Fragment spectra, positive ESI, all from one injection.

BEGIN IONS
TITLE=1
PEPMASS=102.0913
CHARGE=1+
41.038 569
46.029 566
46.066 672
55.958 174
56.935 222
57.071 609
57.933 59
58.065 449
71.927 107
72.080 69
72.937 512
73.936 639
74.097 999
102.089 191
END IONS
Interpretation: Ion formula C5H12NO+; adduct and structure open. tR 8.7 min.
Fragment ions: 74.097 = C4H12N+ loss of CO | 72.080 = C4H10N+ loss of CH2O | 58.065 = C3H8N+ loss of C2H4O | 57.071 = C4H9+ loss of CH3NO | 46.066 = C2H8N+ loss of C3H4O | 46.029 = CH4NO+ loss of C4H8 | 41.038 = C3H5+ loss of C2H7NO

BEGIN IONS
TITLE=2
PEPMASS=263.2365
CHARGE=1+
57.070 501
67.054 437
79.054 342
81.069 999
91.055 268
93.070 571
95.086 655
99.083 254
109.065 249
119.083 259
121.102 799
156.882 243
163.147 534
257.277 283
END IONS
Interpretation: Ion formula C18H31O+; adduct and structure open. tR 12.2 min.
Fragment ions: 163.147 = C12H19+ | 121.102 = C9H13+ | 109.065 = C7H9O+ | 95.086 = C7H11+ | 93.070 = C7H9+ | 91.055 = C7H7+ | 81.069 = C6H9+ | 79.054 = C6H7+ | 67.054 = C5H7+ | 57.070 = C4H9+

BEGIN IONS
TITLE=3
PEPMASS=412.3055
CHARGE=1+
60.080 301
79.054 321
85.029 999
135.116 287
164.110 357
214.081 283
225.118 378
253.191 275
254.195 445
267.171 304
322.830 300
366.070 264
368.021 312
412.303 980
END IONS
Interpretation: Lipid: CAR 16:2;O (C23H41NO5, [M+H]+). tR 9.5 min.
Fragment ions: 412.303 = C23H42NO5+ (precursor) | 214.081 = C10H14O5+• | 135.116 = C10H15+ | 85.029 = C4H5O2+ | 79.054 = C6H7+ | 60.080 = C3H10N+

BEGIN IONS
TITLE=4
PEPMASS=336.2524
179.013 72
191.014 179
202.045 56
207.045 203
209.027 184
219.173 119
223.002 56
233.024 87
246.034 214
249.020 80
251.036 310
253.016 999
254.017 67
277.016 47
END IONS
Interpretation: No confident match or formula. tR 8.7 min.

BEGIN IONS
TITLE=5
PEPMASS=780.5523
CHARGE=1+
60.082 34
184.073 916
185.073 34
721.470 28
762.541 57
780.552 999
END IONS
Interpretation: Ion C44H79NO8P+, likely [M+H]+ of C44H78NO8P; structure open. Class: Glycerophospholipids. tR 12.5 min.
Fragment ions: 780.552 = C44H79NO8P+ (precursor) | 762.541 = C44H77NO7P+ loss of H2O | 184.073 = C5H15NO4P+

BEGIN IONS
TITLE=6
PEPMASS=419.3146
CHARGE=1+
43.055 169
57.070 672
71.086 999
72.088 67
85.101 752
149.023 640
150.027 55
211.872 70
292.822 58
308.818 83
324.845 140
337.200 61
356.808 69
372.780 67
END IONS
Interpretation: Ion C26H43O4+, likely [M+H]+ of C26H42O4; structure open. Class: Benzene and substituted derivatives. tR 16.5 min.
Chance of each structure for C26H42O4 [M+H]+: Diisononyl phthalate, CC(C)CCCCCCOC(=O)c1ccccc1C(=O)OCCCCCCC(C)C, p=0.30 | Bis(3,5,5-trimethylhexyl) phthalate, CC(CCOC(=O)c1ccccc1C(=O)OCCC(C)CC(C)(C)C)CC(C)(C)C, p=0.08 | other, p=0.62
Fragment ions: 149.023 = C8H5O3+ | 85.101 = C6H13+ | 71.086 = C5H11+ | 57.070 = C4H9+ | 43.055 = C3H7+

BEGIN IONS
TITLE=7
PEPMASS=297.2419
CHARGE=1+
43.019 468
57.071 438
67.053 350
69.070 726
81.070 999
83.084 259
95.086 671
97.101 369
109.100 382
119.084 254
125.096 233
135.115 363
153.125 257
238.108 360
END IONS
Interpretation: Ion formula C18H33O3+; adduct and structure open. tR 12.1 min.
Fragment ions: 125.096 = C8H13O+ | 119.084 = C9H11+ | 109.100 = C8H13+ | 97.101 = C7H13+ | 95.086 = C7H11+ | 83.084 = C6H11+ | 81.070 = C6H9+ | 69.070 = C5H9+ | 67.053 = C5H7+

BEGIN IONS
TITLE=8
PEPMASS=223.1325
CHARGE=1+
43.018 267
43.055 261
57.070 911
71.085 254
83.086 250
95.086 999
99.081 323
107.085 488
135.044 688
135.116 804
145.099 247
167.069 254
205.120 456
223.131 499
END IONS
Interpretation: Ion formula C13H19O3+; adduct and structure open. tR 9.8 min.
Fragment ions: 223.131 = C13H19O3+ (precursor) | 205.120 = C13H17O2+ loss of H2O | 167.069 = C9H11O3+ loss of C4H8 | 145.099 = C11H13+ loss of C2H6O3 | 135.116 = C10H15+ loss of C3H4O3 | 135.044 = C8H7O2+ loss of C5H12O | 107.085 = C8H11+ | 99.081 = C6H11O+ | 95.086 = C7H11+ | 83.086 = C6H11+ | 71.085 = C5H11+ | 57.070 = C4H9+ | 43.055 = C3H7+ | 43.018 = C2H3O+

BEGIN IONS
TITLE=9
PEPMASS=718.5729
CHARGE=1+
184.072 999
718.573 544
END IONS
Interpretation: ether phosphatidylcholine; PC O-32:1; C40H80NO7P; [M+H]+. Only the total of carbons and double bonds is known. tR 14.1 min.
Fragment ions: 718.573 = C40H81NO7P+ (precursor) | 184.072 = C5H15NO4P+

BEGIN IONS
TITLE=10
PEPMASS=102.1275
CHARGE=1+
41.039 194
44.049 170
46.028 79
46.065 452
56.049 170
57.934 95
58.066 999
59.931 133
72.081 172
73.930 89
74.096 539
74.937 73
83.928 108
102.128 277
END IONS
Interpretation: Ion C6H16N+, likely [M+H]+ of C6H15N; structure open. Class: Organonitrogen compounds. tR 10.6 min.
Chance of each structure for C6H15N [M+H]+: Triethylamine, CCN(CC)CC, p=0.46 | other, p=0.54
Fragment ions: 102.128 = C6H16N+ (precursor) | 74.096 = C4H12N+ loss of C2H4 | 72.081 = C4H10N+ loss of C2H6 | 58.066 = C3H8N+ loss of C3H8 | 46.065 = C2H8N+ loss of C4H8 | 44.049 = C2H6N+ loss of C4H10 | 41.039 = C3H5+ loss of C3H11N

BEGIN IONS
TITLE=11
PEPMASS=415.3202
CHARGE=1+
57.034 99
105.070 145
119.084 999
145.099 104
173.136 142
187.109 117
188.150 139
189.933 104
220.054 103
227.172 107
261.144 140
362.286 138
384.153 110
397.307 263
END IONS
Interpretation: Ion formula C27H43O3+; adduct and structure open. tR 11.0 min.
Fragment ions: 397.307 = C27H41O2+ loss of H2O | 119.084 = C9H11+ | 105.070 = C8H9+ | 57.034 = C3H5O+

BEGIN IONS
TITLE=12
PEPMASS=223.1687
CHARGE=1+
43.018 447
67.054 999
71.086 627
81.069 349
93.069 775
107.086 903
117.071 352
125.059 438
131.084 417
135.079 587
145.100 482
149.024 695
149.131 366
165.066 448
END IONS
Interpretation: Ion formula C14H23O2+; adduct and structure open. tR 8.6 min.
Fragment ions: 149.131 = C11H17+ loss of C3H6O2 | 145.100 = C11H13+ loss of C3H10O2 | 135.079 = C9H11O+ loss of C5H12O | 125.059 = C7H9O2+ loss of C7H14 | 107.086 = C8H11+ | 93.069 = C7H9+ | 81.069 = C6H9+ | 67.054 = C5H7+ | 43.018 = C2H3O+

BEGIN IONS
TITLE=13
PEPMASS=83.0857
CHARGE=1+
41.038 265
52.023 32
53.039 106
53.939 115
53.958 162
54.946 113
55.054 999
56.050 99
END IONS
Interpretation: Ion formula C6H11+; adduct and structure open. tR 9.4 min.
Fragment ions: 55.054 = C4H7+ loss of C2H4 | 53.039 = C4H5+ loss of C2H6 | 41.038 = C3H5+ loss of C3H6

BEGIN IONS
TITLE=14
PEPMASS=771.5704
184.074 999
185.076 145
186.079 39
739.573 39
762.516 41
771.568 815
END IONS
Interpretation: Unassigned. tR 13.7 min.

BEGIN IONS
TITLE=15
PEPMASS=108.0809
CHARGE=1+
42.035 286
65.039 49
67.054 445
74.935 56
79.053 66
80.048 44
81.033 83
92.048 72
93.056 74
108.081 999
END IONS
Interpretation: Ion formula C7H10N+; adduct and structure open. Class: Pyridines and derivatives. tR 14.8 min.
Fragment ions: 108.081 = C7H10N+ (precursor) | 93.056 = C6H7N+• | 80.048 = C5H6N+ loss of C2H4 | 79.053 = C6H7+ loss of CH3N | 67.054 = C5H7+ loss of C2H3N | 65.039 = C5H5+ loss of C2H5N | 42.035 = C2H4N+ loss of C5H6

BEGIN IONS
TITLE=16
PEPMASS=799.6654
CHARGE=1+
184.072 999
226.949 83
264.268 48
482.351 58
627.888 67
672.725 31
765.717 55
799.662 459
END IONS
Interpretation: Level 3: SM 41:2;O2 | C46H91N2O6P | [M+H]+. tR 16.2 min.
Fragment ions: 799.662 = C46H92N2O6P+ (precursor) | 264.268 = C18H34N+ | 184.072 = C5H15NO4P+

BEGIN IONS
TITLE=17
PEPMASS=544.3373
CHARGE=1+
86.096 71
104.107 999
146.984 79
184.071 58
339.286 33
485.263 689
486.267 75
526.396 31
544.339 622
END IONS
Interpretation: [M+Na]+ of LPC 18:1, C26H52NO7P; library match, given at the level the spectrum supports. Compound class: lysophosphatidylcholine. tR 11.7 min.
Fragment ions: 544.339 = C26H52NNaO7P+ (precursor) | 485.263 = C23H43NaO7P+ loss of C3H9N | 146.984 = C4H4O4P+ | 104.107 = C5H14NO+ | 86.096 = C5H12N+

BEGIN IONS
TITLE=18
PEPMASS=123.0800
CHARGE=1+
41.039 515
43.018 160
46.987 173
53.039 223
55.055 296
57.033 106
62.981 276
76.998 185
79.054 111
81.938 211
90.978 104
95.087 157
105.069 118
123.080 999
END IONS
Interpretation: Ion formula C8H11O+; adduct and structure open. tR 8.2 min.
Fragment ions: 123.080 = C8H11O+ (precursor) | 105.069 = C8H9+ loss of H2O | 79.054 = C6H7+ loss of C2H4O | 57.033 = C3H5O+ loss of C5H6 | 55.055 = C4H7+ loss of C4H4O | 53.039 = C4H5+ loss of C4H6O | 43.018 = C2H3O+ loss of C6H8 | 41.039 = C3H5+ loss of C5H6O

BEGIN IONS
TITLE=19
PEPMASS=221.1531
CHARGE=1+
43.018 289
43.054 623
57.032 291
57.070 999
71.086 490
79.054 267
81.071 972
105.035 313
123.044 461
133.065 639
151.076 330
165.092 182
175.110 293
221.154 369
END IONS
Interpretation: Ion C14H21O2+, likely [M+H]+ of C14H20O2; structure open. Class: Organooxygen compounds. tR 10.4 min.
Chance of each structure for C14H20O2 [M+H]+: 1-(4-ethoxyphenyl)-4-methylpentan-1-one, CCOc1ccc(C(=O)CCC(C)C)cc1, p=0.14 | other, p=0.86
Fragment ions: 221.154 = C14H21O2+ (precursor) | 175.110 = C12H15O+ loss of C2H6O | 133.065 = C9H9O+ loss of C5H12O | 123.044 = C7H7O2+ loss of C7H14 | 81.071 = C6H9+ | 79.054 = C6H7+ | 71.086 = C5H11+ | 57.070 = C4H9+ | 57.032 = C3H5O+ | 43.054 = C3H7+ | 43.018 = C2H3O+

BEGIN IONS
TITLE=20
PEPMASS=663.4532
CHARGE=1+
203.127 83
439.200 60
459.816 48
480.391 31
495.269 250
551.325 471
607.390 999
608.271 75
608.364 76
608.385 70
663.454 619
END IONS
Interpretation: C42H63O4P, [M+H]+: Tris(2,4-di-tert-butylphenyl)phosphate or an isomer (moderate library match). c1(OP(=O)(Oc2ccc(C(C)(C)C)cc2C(C)(C)C)Oc2ccc(C(C)(C)C)cc2C(C)(C)C)ccc(C(C)(C)C)cc1C(C)(C)C. Class: Organic acids and derivatives / Organic phosphoric acids and derivatives. tR 14.6 min.
Fragment ions: 663.454 = C42H64O4P+ (precursor) | 607.390 = C38H56O4P+ loss of C4H8 | 551.325 = C34H48O4P+ | 439.200 = C26H32O4P+

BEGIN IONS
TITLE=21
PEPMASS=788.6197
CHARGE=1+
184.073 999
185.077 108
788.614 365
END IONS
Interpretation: Ion C44H87NO8P+, likely [M+H]+ of C44H86NO8P; structure open. Class: Glycerophospholipids. tR 15.9 min.
Fragment ions: 788.614 = C44H87NO8P+ (precursor) | 184.073 = C5H15NO4P+

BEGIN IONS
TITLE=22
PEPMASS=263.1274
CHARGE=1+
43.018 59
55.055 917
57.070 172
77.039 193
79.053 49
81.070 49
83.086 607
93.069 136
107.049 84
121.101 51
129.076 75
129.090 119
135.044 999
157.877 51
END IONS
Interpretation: Ion formula C15H19O4+; adduct and structure open. tR 9.3 min.
Chance of each structure for C15H20O5 [M+H-H2O]+: 3-(4-carboxy-4-methylpentoxy)-4-methylbenzoic acid, Cc1ccc(C(=O)O)cc1OCCCC(C)(C)C(=O)O, p=0.30 | other, p=0.70
Fragment ions: 135.044 = C8H7O2+ | 129.090 = C7H13O2+ | 121.101 = C9H13+ | 107.049 = C7H7O+ | 93.069 = C7H9+ | 83.086 = C6H11+ | 81.070 = C6H9+ | 79.053 = C6H7+ | 77.039 = C6H5+ | 57.070 = C4H9+ | 55.055 = C4H7+ | 43.018 = C2H3O+

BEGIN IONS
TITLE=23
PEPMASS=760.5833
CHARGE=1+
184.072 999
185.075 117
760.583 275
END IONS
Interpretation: Ion C42H83NO8P+, likely [M+H]+ of C42H82NO8P; structure open. Class: Glycerophospholipids. tR 14.9 min.
Fragment ions: 760.583 = C42H83NO8P+ (precursor) | 184.072 = C5H15NO4P+

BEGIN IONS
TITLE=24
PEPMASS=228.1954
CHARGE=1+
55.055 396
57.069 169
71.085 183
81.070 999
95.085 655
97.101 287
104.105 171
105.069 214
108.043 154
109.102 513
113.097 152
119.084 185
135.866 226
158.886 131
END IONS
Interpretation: Ion formula C13H26NO2+; adduct and structure open. tR 8.8 min.
Fragment ions: 119.084 = C9H11+ | 109.102 = C8H13+ | 105.069 = C8H9+ | 97.101 = C7H13+ | 95.085 = C7H11+ | 81.070 = C6H9+ | 71.085 = C5H11+ | 57.069 = C4H9+ | 55.055 = C4H7+

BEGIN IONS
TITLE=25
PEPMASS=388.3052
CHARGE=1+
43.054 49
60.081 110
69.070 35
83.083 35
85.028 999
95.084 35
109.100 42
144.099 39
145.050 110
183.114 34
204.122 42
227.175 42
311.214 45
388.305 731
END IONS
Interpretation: Lipid: CAR 14:0;O (C21H41NO5, [M+H]+). The places of the oxygens and of any double bond are not determined. tR 9.6 min.
Fragment ions: 388.305 = C21H42NO5+ (precursor) | 204.122 = C9H18NO4+ | 109.100 = C8H13+ | 85.028 = C4H5O2+ | 60.081 = C3H10N+ | 43.054 = C3H7+

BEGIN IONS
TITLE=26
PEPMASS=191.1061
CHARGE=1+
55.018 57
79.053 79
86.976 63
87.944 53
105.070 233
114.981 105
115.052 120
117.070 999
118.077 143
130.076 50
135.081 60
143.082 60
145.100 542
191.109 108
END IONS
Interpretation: Ion formula C12H15O2+; adduct and structure open. tR 8.5 min.
Fragment ions: 145.100 = C11H13+ loss of CH2O2 | 135.081 = C9H11O+ loss of C3H4O | 118.077 = C9H10+• | 117.070 = C9H9+ loss of C3H6O2 | 105.070 = C8H9+ loss of C4H6O2 | 79.053 = C6H7+ | 55.018 = C3H3O+

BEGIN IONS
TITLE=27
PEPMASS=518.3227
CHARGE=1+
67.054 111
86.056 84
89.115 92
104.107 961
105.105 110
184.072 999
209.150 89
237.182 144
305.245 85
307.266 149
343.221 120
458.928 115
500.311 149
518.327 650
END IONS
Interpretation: lysophosphatidylcholine; LPC 18:3; C26H48NO7P; [M+H]+. The chain is known only by its carbons and double bonds. tR 10.1 min.
Fragment ions: 500.311 = C26H47NO6P+ loss of H2O | 343.221 = C15H36O6P+ | 305.245 = C20H33O2+ | 237.182 = C15H25O2+ | 184.072 = C5H15NO4P+ | 104.107 = C5H14NO+ | 67.054 = C5H7+

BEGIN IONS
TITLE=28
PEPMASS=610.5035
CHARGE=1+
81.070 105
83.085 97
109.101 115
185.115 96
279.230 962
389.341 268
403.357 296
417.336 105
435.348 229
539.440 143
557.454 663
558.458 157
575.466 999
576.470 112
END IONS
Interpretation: Ion C36H68NO6+, likely [M+NH4]+ of C36H64O6; structure open. tR 11.9 min.
Fragment ions: 575.466 = C36H63O5+ loss of H2O + NH3 | 557.454 = C36H61O4+ loss of 2 H2O + NH3 | 539.440 = C36H59O3+ loss of H9NO3 | 403.357 = C27H47O2+ | 389.341 = C26H45O2+ | 279.230 = C18H31O2+ | 185.115 = C10H17O3+ | 109.101 = C8H13+ | 83.085 = C6H11+ | 81.070 = C6H9+

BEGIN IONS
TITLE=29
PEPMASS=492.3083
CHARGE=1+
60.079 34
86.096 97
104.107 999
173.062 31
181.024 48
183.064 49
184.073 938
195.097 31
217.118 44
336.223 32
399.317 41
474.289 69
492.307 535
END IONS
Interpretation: LPC 16:2, C24H46NO7P, [M+H]+; lysophosphatidylcholine by its class-specific fragments. The chain is known only by its carbons and double bonds. tR 10.8 min.
Fragment ions: 492.307 = C24H47NO7P+ (precursor) | 184.073 = C5H15NO4P+ | 183.064 = C9H11O4+ | 181.024 = C5H10O5P+ | 104.107 = C5H14NO+ | 86.096 = C5H12N+

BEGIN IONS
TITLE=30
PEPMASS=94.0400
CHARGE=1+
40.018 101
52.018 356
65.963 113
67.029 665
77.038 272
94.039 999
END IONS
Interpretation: Ion C4H4N3+, likely [M+H]+ of C4H3N3; structure open. tR 7.6 min.
Fragment ions: 94.039 = C4H4N3+ (precursor) | 67.029 = C3H3N2+ loss of HCN | 52.018 = C3H2N+ loss of CH2N2 | 40.018 = C2H2N+ loss of C2H2N2

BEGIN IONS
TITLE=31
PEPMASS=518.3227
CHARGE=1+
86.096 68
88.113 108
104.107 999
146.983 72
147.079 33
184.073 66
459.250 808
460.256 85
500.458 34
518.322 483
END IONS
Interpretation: Lipid LPC 16:0 (C24H50NO7P, [M+Na]+); chains and positions are not fixed. tR 12.4 min.
Fragment ions: 518.322 = C24H50NNaO7P+ (precursor) | 146.983 = C4H4O4P+ | 104.107 = C5H14NO+ | 86.096 = C5H12N+

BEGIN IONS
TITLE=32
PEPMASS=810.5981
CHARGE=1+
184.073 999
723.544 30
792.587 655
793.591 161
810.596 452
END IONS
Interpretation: PC 38:4, C46H84NO8P, [M+H]+; phosphatidylcholine by its class-specific fragments. Sum composition; the individual chains are not resolved. tR 13.0 min.
Fragment ions: 810.596 = C46H85NO8P+ (precursor) | 792.587 = C46H83NO7P+ loss of H2O | 184.073 = C5H15NO4P+

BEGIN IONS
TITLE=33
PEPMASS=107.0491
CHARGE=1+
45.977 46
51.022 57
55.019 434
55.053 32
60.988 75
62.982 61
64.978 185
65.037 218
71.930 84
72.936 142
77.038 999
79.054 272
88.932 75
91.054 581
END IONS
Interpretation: Tentative composition C7H7O+. tR 7.3 min.
Fragment ions: 79.054 = C6H7+ loss of CO | 77.038 = C6H5+ loss of CH2O | 65.037 = C5H5+ loss of C2H2O | 55.019 = C3H3O+ loss of C4H4 | 51.022 = C4H3+ loss of C3H4O

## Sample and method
Organism or sample type: Homo sapiens
Acquired on: 6545 Q-TOF LC/MS
Dose: 5 uL injection
Method: reversed-phase LC
Data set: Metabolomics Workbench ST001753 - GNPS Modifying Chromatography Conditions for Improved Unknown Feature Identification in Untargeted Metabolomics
